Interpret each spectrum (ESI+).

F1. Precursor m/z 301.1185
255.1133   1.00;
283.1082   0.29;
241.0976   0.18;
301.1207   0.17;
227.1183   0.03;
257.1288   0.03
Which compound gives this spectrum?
Ion C16H17N2O4+, likely [M+H]+ of C16H16N2O4; structure open. Retention time: 2.4 min.
Candidates for C16H16N2O4 [M+H]+, with the chance of each: C=CC1=C(C)C(=CC2=C(C)C(=CCC(=O)O)C(=O)N2)NC1=O (in silico): 5%; C=CC1=C(C)C(=O)NC1=CC1=C(C)C(=CCC(=O)O)C(=O)N1 (in silico): 5%; something else: 90%
Fragment ions: 241.0976: C14H13N2O2+ loss of C2H4O2; 255.1133: C15H15N2O2+ loss of CH2O2; 283.1082: C16H15N2O3+ loss of H2O; 301.1207: precursor

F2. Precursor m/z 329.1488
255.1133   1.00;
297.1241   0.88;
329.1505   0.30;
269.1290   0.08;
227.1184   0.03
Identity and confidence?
Ion C18H21N2O4+, likely [M+H]+ of C18H20N2O4; structure open. Retention time: 3.3 min.
Candidates for C18H20N2O4 [M+H]+, with the chance of each: C=CC1=C(C)C(=O)NC1=Cc1[nH]c(C=O)c(CCC(=O)OC)c1C: 7%; CCC1=C2CCc3c([nH]c(C=O)c3CCC(=O)OC)C=C2NC1=O: 7%; C=CC1=C(C)C(=Cc2[nH]c(C=O)c(CCC(=O)OC)c2C)NC1=O: 7%; something else: 79%
Fragment ions: 255.1133: C15H15N2O2+ loss of C3H6O2; 269.1290: C16H17N2O2+ loss of C2H4O2; 297.1241: C17H17N2O3+ loss of CH4O; 329.1505: precursor

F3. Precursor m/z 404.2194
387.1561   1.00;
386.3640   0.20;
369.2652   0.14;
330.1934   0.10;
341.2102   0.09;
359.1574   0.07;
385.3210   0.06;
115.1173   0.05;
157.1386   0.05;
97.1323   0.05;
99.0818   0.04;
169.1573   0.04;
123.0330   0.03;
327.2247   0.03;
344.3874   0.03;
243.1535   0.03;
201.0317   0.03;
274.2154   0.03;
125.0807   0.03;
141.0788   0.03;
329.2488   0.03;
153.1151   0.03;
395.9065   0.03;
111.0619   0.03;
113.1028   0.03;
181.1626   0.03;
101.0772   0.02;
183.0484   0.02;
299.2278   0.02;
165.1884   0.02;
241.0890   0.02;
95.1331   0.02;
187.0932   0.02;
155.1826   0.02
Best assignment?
Unassigned. Retention time: 4.7 min.

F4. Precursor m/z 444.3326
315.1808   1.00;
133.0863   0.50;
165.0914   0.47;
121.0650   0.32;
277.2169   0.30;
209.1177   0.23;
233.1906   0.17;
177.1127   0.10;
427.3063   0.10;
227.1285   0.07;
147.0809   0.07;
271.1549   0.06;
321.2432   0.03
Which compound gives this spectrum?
Ion formula C24H46NO6+; adduct and structure open. Class: Benzene and substituted derivatives. Retention time: 6.1 min.
Fragment ions: 121.0650: C8H9O+; 147.0809: C10H11O+; 165.0914: C10H13O2+; 209.1177: C12H17O3+; 227.1285: C12H19O4+; 233.1906: C16H25O+; 271.1549: C14H23O5+; 315.1808: C16H27O6+; 427.3063: C24H43O6+ loss of NH3

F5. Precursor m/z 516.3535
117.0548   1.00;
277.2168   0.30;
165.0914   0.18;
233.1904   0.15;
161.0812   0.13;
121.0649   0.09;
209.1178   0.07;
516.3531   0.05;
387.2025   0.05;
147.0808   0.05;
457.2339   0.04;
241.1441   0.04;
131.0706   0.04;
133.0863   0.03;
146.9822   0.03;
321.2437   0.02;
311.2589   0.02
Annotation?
Ion C27H50NO8+, likely [M+NH4]+ of C27H46O8; structure open. Class: Benzene and substituted derivatives. Retention time: 6.4 min.
Candidates for C27H46O8 [M+NH4]+, with the chance of each: COC(=O)COCCOCCOCCOCCOCCOc1ccc(C(C)(C)CC(C)(C)C)cc1 (in silico): 23%; something else: 77%
Fragment ions: 117.0548: C5H9O3+; 121.0649: C8H9O+; 147.0808: C10H11O+; 161.0812: C7H13O4+; 165.0914: C10H13O2+; 209.1178: C12H17O3+; 233.1904: C16H25O+; 277.2168: C18H29O2+; 387.2025: C19H31O8+; 516.3531: precursor

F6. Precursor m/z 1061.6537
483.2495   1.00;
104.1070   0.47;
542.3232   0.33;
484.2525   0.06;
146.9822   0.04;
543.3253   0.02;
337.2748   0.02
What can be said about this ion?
Ion formula C52H100N2NaO14P2+; adduct and structure open. Class: Glycerophospholipids. Retention time: 6.9 min.
Fragment ions: 104.1070: C5H14NO+; 146.9822: C2H5NaO4P+

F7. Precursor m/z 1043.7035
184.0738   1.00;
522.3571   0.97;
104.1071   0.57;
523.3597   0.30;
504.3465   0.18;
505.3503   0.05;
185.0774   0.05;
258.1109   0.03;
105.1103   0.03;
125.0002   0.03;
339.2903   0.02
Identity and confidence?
Ion formula C52H105N2O14P2+; adduct and structure open. Class: Glycerophospholipids. Retention time: 7.8 min.
Fragment ions: 104.1071: C5H14NO+; 184.0738: C5H15NO4P+

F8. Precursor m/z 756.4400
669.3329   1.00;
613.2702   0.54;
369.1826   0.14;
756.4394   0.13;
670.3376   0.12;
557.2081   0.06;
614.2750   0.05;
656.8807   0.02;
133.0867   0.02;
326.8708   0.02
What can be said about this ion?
No confident match or formula. Retention time: 8.2 min.

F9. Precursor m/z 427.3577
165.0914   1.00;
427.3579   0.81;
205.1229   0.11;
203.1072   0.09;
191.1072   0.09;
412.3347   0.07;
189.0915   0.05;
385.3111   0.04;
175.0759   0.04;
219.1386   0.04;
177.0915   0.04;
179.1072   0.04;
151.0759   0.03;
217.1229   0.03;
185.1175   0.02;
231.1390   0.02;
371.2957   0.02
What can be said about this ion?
Ion formula C29H47O2+; adduct and structure open. Class: Prenol lipids. Retention time: 8.4 min.
Fragment ions: 165.0914: C10H13O2+; 175.0759: C11H11O2+; 189.0915: C12H13O2+; 191.1072: C12H15O2+; 203.1072: C13H15O2+; 205.1229: C13H17O2+; 219.1386: C14H19O2+; 385.3111: C26H41O2+ loss of C3H6; 427.3579: precursor

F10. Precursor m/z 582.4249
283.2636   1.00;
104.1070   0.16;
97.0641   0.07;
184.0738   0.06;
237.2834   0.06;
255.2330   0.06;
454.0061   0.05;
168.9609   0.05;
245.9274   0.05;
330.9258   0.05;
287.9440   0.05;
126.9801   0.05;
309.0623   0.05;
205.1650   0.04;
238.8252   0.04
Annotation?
Unknown. Retention time: 9.1 min.

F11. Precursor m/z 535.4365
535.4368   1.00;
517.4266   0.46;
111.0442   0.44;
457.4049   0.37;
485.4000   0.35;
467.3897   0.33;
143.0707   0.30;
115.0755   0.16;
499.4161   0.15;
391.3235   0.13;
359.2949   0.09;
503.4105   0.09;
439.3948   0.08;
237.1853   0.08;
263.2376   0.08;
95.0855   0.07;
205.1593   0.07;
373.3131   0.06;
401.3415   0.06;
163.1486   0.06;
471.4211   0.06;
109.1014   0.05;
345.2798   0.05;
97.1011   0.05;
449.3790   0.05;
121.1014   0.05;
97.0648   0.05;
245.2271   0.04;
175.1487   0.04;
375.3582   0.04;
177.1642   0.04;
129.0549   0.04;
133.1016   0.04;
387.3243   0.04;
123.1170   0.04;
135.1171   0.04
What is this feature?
Ion formula probably C33H59O5+. Retention time: 9.6 min.
Fragment ions: 95.0855: C7H11+; 97.0648: C6H9O+; 97.1011: C7H13+; 109.1014: C8H13+; 111.0442: C6H7O2+; 115.0755: C6H11O2+; 121.1014: C9H13+; 123.1170: C9H15+; 129.0549: C6H9O3+; 133.1016: C10H13+; 135.1171: C10H15+; 143.0707: C7H11O3+; 163.1486: C12H19+; 175.1487: C13H19+; 177.1642: C13H21+; 205.1593: C14H21O+; 237.1853: C15H25O2+; 245.2271: C18H29+; 263.2376: C18H31O+; 345.2798: C23H37O2+; 359.2949: C24H39O2+; 401.3415: C27H45O2+; 439.3948: C31H51O+ loss of C2H8O4; 449.3790: C32H49O+ loss of CH10O4; 457.4049: C31H53O2+ loss of C2H6O3; 467.3897: C32H51O2+ loss of CH8O3; 471.4211: C32H55O2+ loss of CH2O2 + H2O; 485.4000: C32H53O3+ loss of CH6O2; 499.4161: C33H55O3+ loss of 2 H2O; 503.4105: C32H55O4+ loss of CH4O; 517.4266: C33H57O4+ loss of H2O; 535.4368: precursor

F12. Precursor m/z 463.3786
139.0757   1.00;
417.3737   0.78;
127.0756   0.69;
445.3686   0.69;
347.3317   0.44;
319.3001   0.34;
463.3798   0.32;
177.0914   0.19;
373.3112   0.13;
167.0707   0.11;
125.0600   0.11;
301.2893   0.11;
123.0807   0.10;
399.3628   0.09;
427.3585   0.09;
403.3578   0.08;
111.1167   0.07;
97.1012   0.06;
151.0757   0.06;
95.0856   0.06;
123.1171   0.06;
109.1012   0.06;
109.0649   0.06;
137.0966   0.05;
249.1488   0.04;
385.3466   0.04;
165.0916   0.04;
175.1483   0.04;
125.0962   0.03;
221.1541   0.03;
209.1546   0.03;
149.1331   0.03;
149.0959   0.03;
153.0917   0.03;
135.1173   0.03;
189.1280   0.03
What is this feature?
Ion formula C29H51O4+; adduct and structure open. Retention time: 12.3 min.
Fragment ions: 95.0856: C7H11+; 97.1012: C7H13+; 109.0649: C7H9O+; 109.1012: C8H13+; 111.1167: C8H15+; 123.0807: C8H11O+; 123.1171: C9H15+; 125.0600: C7H9O2+; 127.0756: C7H11O2+; 137.0966: C9H13O+; 139.0757: C8H11O2+; 151.0757: C9H11O2+; 167.0707: C9H11O3+; 177.0914: C11H13O2+; 249.1488: C15H21O3+; 301.2893: C22H37+; 319.3001: C22H39O+; 347.3317: C24H43O+; 373.3112: C25H41O2+ loss of C4H10O2; 385.3466: C27H45O+ loss of C2H6O3; 399.3628: C28H47O+ loss of CH2O2 + H2O; 403.3578: C27H47O2+ loss of C2H4O2; 417.3737: C28H49O2+ loss of CH2O2; 427.3585: C29H47O2+ loss of 2 H2O; 445.3686: C29H49O3+ loss of H2O; 463.3798: precursor

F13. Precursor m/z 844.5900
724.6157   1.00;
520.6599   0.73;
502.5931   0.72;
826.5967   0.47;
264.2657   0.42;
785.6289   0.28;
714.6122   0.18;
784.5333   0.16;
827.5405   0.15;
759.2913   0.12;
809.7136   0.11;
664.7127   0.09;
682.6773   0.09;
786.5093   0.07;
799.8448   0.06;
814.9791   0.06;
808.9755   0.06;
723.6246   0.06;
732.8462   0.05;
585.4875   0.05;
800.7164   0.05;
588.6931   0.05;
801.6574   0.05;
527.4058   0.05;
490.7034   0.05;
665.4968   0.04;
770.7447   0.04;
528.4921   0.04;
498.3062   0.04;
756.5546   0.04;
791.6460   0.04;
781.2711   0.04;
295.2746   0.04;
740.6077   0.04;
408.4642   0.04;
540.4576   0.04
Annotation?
No confident match or formula. Retention time: 14.5 min.

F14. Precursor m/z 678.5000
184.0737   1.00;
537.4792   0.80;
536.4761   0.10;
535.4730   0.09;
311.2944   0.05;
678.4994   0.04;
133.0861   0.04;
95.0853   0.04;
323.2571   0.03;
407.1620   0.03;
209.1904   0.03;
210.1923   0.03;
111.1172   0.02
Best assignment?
No annotation. Retention time: 18.0 min.

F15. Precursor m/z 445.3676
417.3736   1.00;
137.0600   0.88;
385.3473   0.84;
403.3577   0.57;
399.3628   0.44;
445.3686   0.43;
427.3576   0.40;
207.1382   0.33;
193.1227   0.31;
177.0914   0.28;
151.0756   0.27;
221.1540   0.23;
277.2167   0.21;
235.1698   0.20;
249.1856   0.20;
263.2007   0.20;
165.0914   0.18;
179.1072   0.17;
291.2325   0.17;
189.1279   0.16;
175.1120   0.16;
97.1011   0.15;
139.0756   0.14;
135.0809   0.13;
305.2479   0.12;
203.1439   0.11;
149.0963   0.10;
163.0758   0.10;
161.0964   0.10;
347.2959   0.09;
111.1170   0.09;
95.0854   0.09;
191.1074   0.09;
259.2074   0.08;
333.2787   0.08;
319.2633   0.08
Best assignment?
Ion formula C29H49O3+; adduct and structure open. Class: Prenol lipids. Retention time: 18.4 min.
Fragment ions: 95.0854: C7H11+; 97.1011: C7H13+; 111.1170: C8H15+; 135.0809: C9H11O+; 137.0600: C8H9O2+; 139.0756: C8H11O2+; 149.0963: C10H13O+; 151.0756: C9H11O2+; 161.0964: C11H13O+; 163.0758: C10H11O2+; 165.0914: C10H13O2+; 175.1120: C12H15O+; 177.0914: C11H13O2+; 179.1072: C11H15O2+; 189.1279: C13H17O+; 191.1074: C12H15O2+; 193.1227: C12H17O2+; 203.1439: C14H19O+; 207.1382: C13H19O2+; 221.1540: C14H21O2+; 235.1698: C15H23O2+; 249.1856: C16H25O2+; 263.2007: C17H27O2+; 277.2167: C18H29O2+; 291.2325: C19H31O2+; 305.2479: C20H33O2+; 319.2633: C21H35O2+; 333.2787: C22H37O2+; 347.2959: C23H39O2+ loss of C6H10O; 385.3473: C27H45O+ loss of C2H4O2; 399.3628: C28H47O+ loss of CH2O2; 403.3577: C27H47O2+ loss of C2H2O; 417.3736: C28H49O2+ loss of CO; 427.3576: C29H47O2+ loss of H2O; 445.3686: precursor

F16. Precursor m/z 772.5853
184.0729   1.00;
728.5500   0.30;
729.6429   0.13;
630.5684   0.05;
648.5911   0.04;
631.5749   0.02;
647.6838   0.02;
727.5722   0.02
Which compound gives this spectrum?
Ion formula C43H83NO8P+; adduct and structure open. Class: Glycerophospholipids. Retention time: 19.7 min.
Fragment ions: 184.0729: C5H15NO4P+

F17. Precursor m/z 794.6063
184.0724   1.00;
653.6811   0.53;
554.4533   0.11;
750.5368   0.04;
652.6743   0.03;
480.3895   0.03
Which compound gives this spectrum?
[M+H]+ of PC O-38:5, C46H84NO7P (rule-based lipid annotation). Retention time: 21.0 min.
Fragment ions: 184.0724: C9H12O4+•; 554.4533: C29H65NO6P+

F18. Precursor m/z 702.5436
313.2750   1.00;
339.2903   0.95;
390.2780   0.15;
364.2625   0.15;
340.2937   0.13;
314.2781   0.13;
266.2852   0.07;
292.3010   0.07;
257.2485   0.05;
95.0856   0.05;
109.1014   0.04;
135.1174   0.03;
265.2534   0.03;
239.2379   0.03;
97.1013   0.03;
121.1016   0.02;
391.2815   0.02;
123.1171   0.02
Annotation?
Ion formula C39H77NO7P+; adduct and structure open. Class: Glycerophospholipids. Retention time: 21.7 min.
Fragment ions: 95.0856: C7H11+; 257.2485: C16H33O2+; 266.2852: C18H36N+; 292.3010: C20H38N+; 313.2750: C19H37O3+; 339.2903: C21H39O3+; 390.2780: C20H41NO4P+

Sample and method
Sample origin: Homo sapiens
Instrument: LTQ Velos ETD
Study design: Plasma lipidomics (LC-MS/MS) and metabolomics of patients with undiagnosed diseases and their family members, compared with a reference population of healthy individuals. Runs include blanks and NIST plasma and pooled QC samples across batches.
Method: LC-MS/MS lipidomics, positive mode
Material: blood plasma
Title: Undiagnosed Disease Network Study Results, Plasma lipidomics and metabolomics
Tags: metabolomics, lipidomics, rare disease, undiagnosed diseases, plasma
